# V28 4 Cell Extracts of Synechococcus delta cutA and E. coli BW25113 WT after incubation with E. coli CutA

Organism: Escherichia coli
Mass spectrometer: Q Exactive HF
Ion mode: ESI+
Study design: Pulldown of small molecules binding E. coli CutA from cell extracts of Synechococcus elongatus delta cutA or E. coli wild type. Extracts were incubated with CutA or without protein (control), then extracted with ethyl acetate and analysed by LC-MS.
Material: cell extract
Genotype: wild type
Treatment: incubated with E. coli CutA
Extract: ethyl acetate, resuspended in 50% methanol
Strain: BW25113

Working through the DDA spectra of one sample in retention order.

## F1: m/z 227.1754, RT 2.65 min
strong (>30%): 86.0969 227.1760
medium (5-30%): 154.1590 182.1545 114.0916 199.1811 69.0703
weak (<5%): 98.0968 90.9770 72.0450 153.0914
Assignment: The ion is C12H23N2O2+. Likely class: Carboxylic acids and derivatives. Confidence 1.00.
Fragment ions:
227.1760 = C12H23N2O2+ precursor
199.1811 = C11H23N2O+ loss of CO
182.1545 = C11H20NO+ loss of CH3NO
154.1590 = C10H20N+ loss of C2H3NO2
114.0916 = C6H12NO+
98.0968 = C6H12N+
86.0969 = C5H12N+
69.0703 = C5H9+

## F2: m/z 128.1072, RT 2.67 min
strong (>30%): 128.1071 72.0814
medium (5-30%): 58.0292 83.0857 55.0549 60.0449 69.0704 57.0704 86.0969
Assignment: The ion is C7H14NO+. Confidence 0.97.
Fragment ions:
128.1071 = C7H14NO+ precursor
86.0969 = C5H12N+ loss of C2H2O
83.0857 = C6H11+ loss of CH3NO
72.0814 = C4H10N+ loss of C3H4O
69.0704 = C5H9+ loss of C2H5NO
60.0449 = C2H6NO+ loss of C5H8
58.0292 = C2H4NO+ loss of C5H10
57.0704 = C4H9+ loss of C3H5NO
55.0549 = C4H7+ loss of C3H7NO

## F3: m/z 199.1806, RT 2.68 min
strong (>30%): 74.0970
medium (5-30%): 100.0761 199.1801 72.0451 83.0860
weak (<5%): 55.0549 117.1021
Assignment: The ion is C11H23N2O+. Likely class: Organic carbonic acids and derivatives. Possibly formed in the source. Confidence 1.00.
Fragment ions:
199.1801 = C11H23N2O+ precursor
100.0761 = C5H10NO+ loss of C6H13N
83.0860 = C6H11+
74.0970 = C4H12N+
72.0451 = C3H6NO+

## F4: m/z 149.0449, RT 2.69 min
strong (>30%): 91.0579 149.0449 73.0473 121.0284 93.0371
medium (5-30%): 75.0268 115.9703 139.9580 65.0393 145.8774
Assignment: Not annotated.

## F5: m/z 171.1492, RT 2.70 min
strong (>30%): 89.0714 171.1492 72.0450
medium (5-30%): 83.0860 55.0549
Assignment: C9H19N2O+; most likely C9H18N2O as [M+H]+. No structure assigned. Confidence 0.91.
Fragment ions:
171.1492 = C9H19N2O+ precursor
89.0714 = C3H9N2O+ loss of C6H10
83.0860 = C6H11+ loss of C3H8N2O
72.0450 = C3H6NO+ loss of C6H13N
55.0549 = C4H7+
Candidates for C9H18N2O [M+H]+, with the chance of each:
28% 3-Cyclohexyl-1,1-dimethylurea, CN(C)C(=O)NC1CCCCC1
72% not listed

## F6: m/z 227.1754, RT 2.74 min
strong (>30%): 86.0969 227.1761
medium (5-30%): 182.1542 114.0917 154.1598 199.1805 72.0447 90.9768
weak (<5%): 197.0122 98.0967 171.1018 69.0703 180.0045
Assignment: The ion is C12H23N2O2+. Likely class: Carboxylic acids and derivatives. Confidence 1.00.
Fragment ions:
227.1761 = C12H23N2O2+ precursor
199.1805 = C11H23N2O+ loss of CO
182.1542 = C11H20NO+ loss of CH3NO
154.1598 = C10H20N+ loss of C2H3NO2
114.0917 = C6H12NO+
98.0967 = C6H12N+
86.0969 = C5H12N+
72.0447 = C3H6NO+

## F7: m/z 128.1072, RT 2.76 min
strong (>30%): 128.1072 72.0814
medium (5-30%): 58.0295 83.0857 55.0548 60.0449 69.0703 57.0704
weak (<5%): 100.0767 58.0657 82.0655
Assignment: The ion is C7H14NO+. Confidence 0.97.
Fragment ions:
128.1072 = C7H14NO+ precursor
100.0767 = C5H10NO+ loss of C2H4
83.0857 = C6H11+ loss of CH3NO
82.0655 = C5H8N+ loss of C2H6O
72.0814 = C4H10N+ loss of C3H4O
69.0703 = C5H9+ loss of C2H5NO
60.0449 = C2H6NO+ loss of C5H8
58.0657 = C3H8N+ loss of C4H6O
58.0295 = C2H4NO+ loss of C5H10
57.0704 = C4H9+ loss of C3H5NO
55.0548 = C4H7+ loss of C3H7NO

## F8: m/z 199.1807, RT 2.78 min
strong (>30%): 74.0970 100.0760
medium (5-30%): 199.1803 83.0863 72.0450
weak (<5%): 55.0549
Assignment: The ion is C11H23N2O+. Likely class: Organic carbonic acids and derivatives. Possibly formed in the source. Confidence 1.00.
Fragment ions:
199.1803 = C11H23N2O+ precursor
100.0760 = C5H10NO+ loss of C6H13N
83.0863 = C6H11+
74.0970 = C4H12N+
72.0450 = C3H6NO+

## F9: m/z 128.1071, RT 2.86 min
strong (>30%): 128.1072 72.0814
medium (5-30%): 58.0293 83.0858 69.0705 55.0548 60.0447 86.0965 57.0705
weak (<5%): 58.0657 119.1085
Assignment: The ion is C7H14NO+. Confidence 0.97.
Fragment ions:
128.1072 = C7H14NO+ precursor
86.0965 = C5H12N+ loss of C2H2O
83.0858 = C6H11+ loss of CH3NO
72.0814 = C4H10N+ loss of C3H4O
69.0705 = C5H9+ loss of C2H5NO
60.0447 = C2H6NO+ loss of C5H8
58.0657 = C3H8N+ loss of C4H6O
58.0293 = C2H4NO+ loss of C5H10
57.0705 = C4H9+ loss of C3H5NO
55.0548 = C4H7+ loss of C3H7NO

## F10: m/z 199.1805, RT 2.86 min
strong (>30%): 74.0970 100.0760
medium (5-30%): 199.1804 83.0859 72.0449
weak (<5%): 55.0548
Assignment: C11H23N2O+; most likely C11H22N2O as [M+H]+. No structure assigned. Likely class: Organic carbonic acids and derivatives. Confidence 0.96.
Fragment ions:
199.1804 = C11H23N2O+ precursor
100.0760 = C5H10NO+ loss of C6H13N
83.0859 = C6H11+
74.0970 = C4H12N+
72.0449 = C3H6NO+
Candidates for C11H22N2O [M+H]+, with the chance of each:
20% 3-cyclohexyl-1,1-diethylurea, CCN(CC)C(=O)NC1CCCCC1
80% not listed

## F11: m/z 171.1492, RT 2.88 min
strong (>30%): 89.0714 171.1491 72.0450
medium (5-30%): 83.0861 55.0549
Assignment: C9H19N2O+; most likely C9H18N2O as [M+H]+. No structure assigned. Confidence 0.91.
Fragment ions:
171.1491 = C9H19N2O+ precursor
89.0714 = C3H9N2O+ loss of C6H10
83.0861 = C6H11+ loss of C3H8N2O
72.0450 = C3H6NO+ loss of C6H13N
55.0549 = C4H7+
Candidates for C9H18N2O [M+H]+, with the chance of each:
28% 3-Cyclohexyl-1,1-dimethylurea, CN(C)C(=O)NC1CCCCC1
72% not listed

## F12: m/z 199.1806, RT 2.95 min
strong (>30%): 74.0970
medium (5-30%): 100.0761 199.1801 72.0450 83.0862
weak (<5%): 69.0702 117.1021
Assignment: C11H23N2O+; most likely C11H22N2O as [M+H]+. No structure assigned. Likely class: Organic carbonic acids and derivatives. Confidence 0.96.
Fragment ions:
199.1801 = C11H23N2O+ precursor
100.0761 = C5H10NO+ loss of C6H13N
83.0862 = C6H11+
74.0970 = C4H12N+
72.0450 = C3H6NO+
Candidates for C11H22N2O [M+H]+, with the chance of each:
20% 3-cyclohexyl-1,1-diethylurea, CCN(CC)C(=O)NC1CCCCC1
80% not listed

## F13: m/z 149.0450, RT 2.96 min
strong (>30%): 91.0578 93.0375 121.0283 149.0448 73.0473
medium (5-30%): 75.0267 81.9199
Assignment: Unassigned.

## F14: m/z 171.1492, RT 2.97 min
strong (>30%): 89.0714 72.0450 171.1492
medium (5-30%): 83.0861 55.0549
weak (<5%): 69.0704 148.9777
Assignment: C9H19N2O+; most likely C9H18N2O as [M+H]+. No structure assigned. Confidence 0.90.
Fragment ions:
171.1492 = C9H19N2O+ precursor
89.0714 = C3H9N2O+ loss of C6H10
83.0861 = C6H11+ loss of C3H8N2O
72.0450 = C3H6NO+ loss of C6H13N
55.0549 = C4H7+
Candidates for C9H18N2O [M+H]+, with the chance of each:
28% 3-Cyclohexyl-1,1-dimethylurea, CN(C)C(=O)NC1CCCCC1
72% not listed

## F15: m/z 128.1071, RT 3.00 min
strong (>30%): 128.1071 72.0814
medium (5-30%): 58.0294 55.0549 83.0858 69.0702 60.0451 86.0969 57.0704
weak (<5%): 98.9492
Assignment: The ion is C7H14NO+. Confidence 0.97.
Fragment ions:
128.1071 = C7H14NO+ precursor
86.0969 = C5H12N+ loss of C2H2O
83.0858 = C6H11+ loss of CH3NO
72.0814 = C4H10N+ loss of C3H4O
69.0702 = C5H9+ loss of C2H5NO
60.0451 = C2H6NO+ loss of C5H8
58.0294 = C2H4NO+ loss of C5H10
57.0704 = C4H9+ loss of C3H5NO
55.0549 = C4H7+ loss of C3H7NO

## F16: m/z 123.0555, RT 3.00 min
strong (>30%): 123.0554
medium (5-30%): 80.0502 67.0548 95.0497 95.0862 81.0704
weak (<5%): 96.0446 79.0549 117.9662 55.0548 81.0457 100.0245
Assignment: C6H7N2O+; most likely C6H6N2O as [M+H]+. No structure assigned. Likely class: Pyridines and derivatives. Confidence 0.96.
Fragment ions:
123.0554 = C6H7N2O+ precursor
96.0446 = C5H6NO+ loss of HCN
81.0457 = C4H5N2+ loss of C2H2O
80.0502 = C5H6N+ loss of HNCO
67.0548 = C5H7+ loss of CN2O
55.0548 = C4H7+ loss of C2N2O
Candidates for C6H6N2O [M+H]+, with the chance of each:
48% Nicotinamide, NC(=O)c1cccnc1
9% Isonicotinamide, NC(=O)c1ccncc1
43% not listed

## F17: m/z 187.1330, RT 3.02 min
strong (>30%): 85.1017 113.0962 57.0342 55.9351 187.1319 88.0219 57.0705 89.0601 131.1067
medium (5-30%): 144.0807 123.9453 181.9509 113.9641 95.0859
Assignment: The ion is C10H19O3+. Confidence 0.92.
Fragment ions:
187.1319 = C10H19O3+ precursor
131.1067 = C7H15O2+ loss of C3H4O
113.0962 = C7H13O+ loss of C3H6O2
95.0859 = C7H11+ loss of C3H8O3
89.0601 = C4H9O2+ loss of C6H10O
85.1017 = C6H13+
57.0705 = C4H9+
57.0342 = C3H5O+
Candidates, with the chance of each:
21% [(2R)-2,3-dihydroxypropyl] heptanoate, CCCCCCC(=O)OCC(O)CO as [M+H-H2O]+
4% oxiran-2-ylmethyl heptanoate, CCCCCCC(=O)OCC1CO1 as [M+H]+ (in silico)
75% not listed

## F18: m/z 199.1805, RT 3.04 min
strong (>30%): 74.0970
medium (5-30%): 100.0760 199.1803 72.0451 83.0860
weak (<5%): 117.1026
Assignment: C11H23N2O+; most likely C11H22N2O as [M+H]+. No structure assigned. Likely class: Organic carbonic acids and derivatives. Confidence 0.96.
Fragment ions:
199.1803 = C11H23N2O+ precursor
100.0760 = C5H10NO+ loss of C6H13N
83.0860 = C6H11+
74.0970 = C4H12N+
72.0451 = C3H6NO+
Candidates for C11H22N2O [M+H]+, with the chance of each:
20% 3-cyclohexyl-1,1-diethylurea, CCN(CC)C(=O)NC1CCCCC1
80% not listed

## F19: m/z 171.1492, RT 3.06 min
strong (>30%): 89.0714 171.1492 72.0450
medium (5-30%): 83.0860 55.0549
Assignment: C9H19N2O+; most likely C9H18N2O as [M+H]+. No structure assigned. Confidence 0.91.
Fragment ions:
171.1492 = C9H19N2O+ precursor
89.0714 = C3H9N2O+ loss of C6H10
83.0860 = C6H11+ loss of C3H8N2O
72.0450 = C3H6NO+ loss of C6H13N
55.0549 = C4H7+
Candidates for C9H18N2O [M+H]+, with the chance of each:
28% 3-Cyclohexyl-1,1-dimethylurea, CN(C)C(=O)NC1CCCCC1
72% not listed

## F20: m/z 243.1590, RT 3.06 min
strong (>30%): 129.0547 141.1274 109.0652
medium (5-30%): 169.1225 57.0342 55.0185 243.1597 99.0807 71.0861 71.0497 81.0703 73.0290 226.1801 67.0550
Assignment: C13H23O4+; most likely C13H22O4 as [M+H]+. No structure assigned. Confidence 0.74.
Fragment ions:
243.1597 = C13H23O4+ precursor
169.1225 = C10H17O2+ loss of C3H6O2
141.1274 = C9H17O+
129.0547 = C6H9O3+
109.0652 = C7H9O+
99.0807 = C6H11O+
81.0703 = C6H9+
73.0290 = C3H5O2+
71.0861 = C5H11+
71.0497 = C4H7O+
67.0550 = C5H7+
57.0342 = C3H5O+
55.0185 = C3H3O+

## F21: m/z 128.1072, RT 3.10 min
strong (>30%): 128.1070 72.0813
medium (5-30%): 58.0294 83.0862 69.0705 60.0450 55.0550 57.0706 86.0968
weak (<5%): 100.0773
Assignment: The ion is C7H14NO+. Confidence 0.97.
Fragment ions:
128.1070 = C7H14NO+ precursor
86.0968 = C5H12N+ loss of C2H2O
83.0862 = C6H11+ loss of CH3NO
72.0813 = C4H10N+ loss of C3H4O
69.0705 = C5H9+ loss of C2H5NO
60.0450 = C2H6NO+ loss of C5H8
58.0294 = C2H4NO+ loss of C5H10
57.0706 = C4H9+ loss of C3H5NO
55.0550 = C4H7+ loss of C3H7NO

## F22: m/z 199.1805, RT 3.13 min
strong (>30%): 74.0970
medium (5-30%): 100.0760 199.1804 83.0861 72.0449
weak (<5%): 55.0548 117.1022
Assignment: C11H23N2O+; most likely C11H22N2O as [M+H]+. No structure assigned. Likely class: Organic carbonic acids and derivatives. Confidence 0.96.
Fragment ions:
199.1804 = C11H23N2O+ precursor
100.0760 = C5H10NO+ loss of C6H13N
83.0861 = C6H11+
74.0970 = C4H12N+
72.0449 = C3H6NO+
Candidates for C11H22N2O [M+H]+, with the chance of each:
20% 3-cyclohexyl-1,1-diethylurea, CCN(CC)C(=O)NC1CCCCC1
80% not listed

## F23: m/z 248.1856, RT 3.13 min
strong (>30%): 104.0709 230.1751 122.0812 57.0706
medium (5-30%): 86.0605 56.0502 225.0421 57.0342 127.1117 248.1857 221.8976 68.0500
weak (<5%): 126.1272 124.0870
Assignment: C12H26NO4+; most likely C12H25NO4 as [M+H]+. No structure assigned. Likely class: Fatty Acyls. Confidence 1.00.
Fragment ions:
248.1857 = C12H26NO4+ precursor
230.1751 = C12H24NO3+ loss of H2O
127.1117 = C8H15O+
126.1272 = C8H16N+
122.0812 = C4H12NO3+
104.0709 = C4H10NO2+
86.0605 = C4H8NO+
68.0500 = C4H6N+
57.0706 = C4H9+
57.0342 = C3H5O+
56.0502 = C3H6N+
Candidates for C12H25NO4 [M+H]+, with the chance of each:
61% N-[1,3-dihydroxy-2-(hydroxymethyl)propan-2-yl]octanamide, CCCCCCCC(=O)NC(CO)(CO)CO
39% not listed

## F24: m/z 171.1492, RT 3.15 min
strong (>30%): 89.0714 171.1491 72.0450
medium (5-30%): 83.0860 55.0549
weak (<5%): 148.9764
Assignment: C9H19N2O+; most likely C9H18N2O as [M+H]+. No structure assigned. Confidence 0.91.
Fragment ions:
171.1491 = C9H19N2O+ precursor
89.0714 = C3H9N2O+ loss of C6H10
83.0860 = C6H11+ loss of C3H8N2O
72.0450 = C3H6NO+ loss of C6H13N
55.0549 = C4H7+
Candidates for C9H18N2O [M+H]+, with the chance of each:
28% 3-Cyclohexyl-1,1-dimethylurea, CN(C)C(=O)NC1CCCCC1
72% not listed

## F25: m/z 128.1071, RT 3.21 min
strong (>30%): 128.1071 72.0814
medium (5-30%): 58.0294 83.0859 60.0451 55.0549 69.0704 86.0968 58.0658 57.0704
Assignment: The ion is C7H14NO+. Confidence 0.97.
Fragment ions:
128.1071 = C7H14NO+ precursor
86.0968 = C5H12N+ loss of C2H2O
83.0859 = C6H11+ loss of CH3NO
72.0814 = C4H10N+ loss of C3H4O
69.0704 = C5H9+ loss of C2H5NO
60.0451 = C2H6NO+ loss of C5H8
58.0658 = C3H8N+ loss of C4H6O
58.0294 = C2H4NO+ loss of C5H10
57.0704 = C4H9+ loss of C3H5NO
55.0549 = C4H7+ loss of C3H7NO

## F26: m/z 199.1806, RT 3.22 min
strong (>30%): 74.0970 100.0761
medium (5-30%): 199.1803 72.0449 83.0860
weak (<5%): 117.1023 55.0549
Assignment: C11H23N2O+; most likely C11H22N2O as [M+H]+. No structure assigned. Likely class: Organic carbonic acids and derivatives. Confidence 0.96.
Fragment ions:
199.1803 = C11H23N2O+ precursor
100.0761 = C5H10NO+ loss of C6H13N
83.0860 = C6H11+
74.0970 = C4H12N+
72.0449 = C3H6NO+
Candidates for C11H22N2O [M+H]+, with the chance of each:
20% 3-cyclohexyl-1,1-diethylurea, CCN(CC)C(=O)NC1CCCCC1
80% not listed

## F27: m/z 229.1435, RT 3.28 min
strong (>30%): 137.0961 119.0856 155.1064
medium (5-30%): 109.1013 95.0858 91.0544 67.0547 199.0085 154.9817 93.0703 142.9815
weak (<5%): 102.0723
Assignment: C12H21O4+; most likely C12H20O4 as [M+H]+. No structure assigned. Confidence 0.94.
Fragment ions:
155.1064 = C9H15O2+ loss of C3H6O2
137.0961 = C9H13O+ loss of C3H8O3
119.0856 = C9H11+
109.1013 = C8H13+
95.0858 = C7H11+
93.0703 = C7H9+
91.0544 = C7H7+
67.0547 = C5H7+

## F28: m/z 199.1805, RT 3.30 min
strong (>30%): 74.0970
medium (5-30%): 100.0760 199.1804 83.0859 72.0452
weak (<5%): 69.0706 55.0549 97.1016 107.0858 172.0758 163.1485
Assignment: C11H23N2O+; most likely C11H22N2O as [M+H]+. No structure assigned. Likely class: Organic carbonic acids and derivatives. Confidence 0.96.
Fragment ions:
199.1804 = C11H23N2O+ precursor
100.0760 = C5H10NO+ loss of C6H13N
83.0859 = C6H11+
74.0970 = C4H12N+
72.0452 = C3H6NO+
Candidates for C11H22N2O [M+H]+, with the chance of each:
20% 3-cyclohexyl-1,1-diethylurea, CCN(CC)C(=O)NC1CCCCC1
80% not listed

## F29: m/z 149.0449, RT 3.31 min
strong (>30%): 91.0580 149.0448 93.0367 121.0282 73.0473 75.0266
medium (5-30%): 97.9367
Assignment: No annotation.

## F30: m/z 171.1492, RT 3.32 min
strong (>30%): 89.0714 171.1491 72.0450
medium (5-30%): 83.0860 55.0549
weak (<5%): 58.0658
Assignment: C9H19N2O+; most likely C9H18N2O as [M+H]+. No structure assigned. Confidence 0.90.
Fragment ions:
171.1491 = C9H19N2O+ precursor
89.0714 = C3H9N2O+ loss of C6H10
83.0860 = C6H11+ loss of C3H8N2O
72.0450 = C3H6NO+ loss of C6H13N
55.0549 = C4H7+
Candidates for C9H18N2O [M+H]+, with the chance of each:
28% 3-Cyclohexyl-1,1-dimethylurea, CN(C)C(=O)NC1CCCCC1
72% not listed
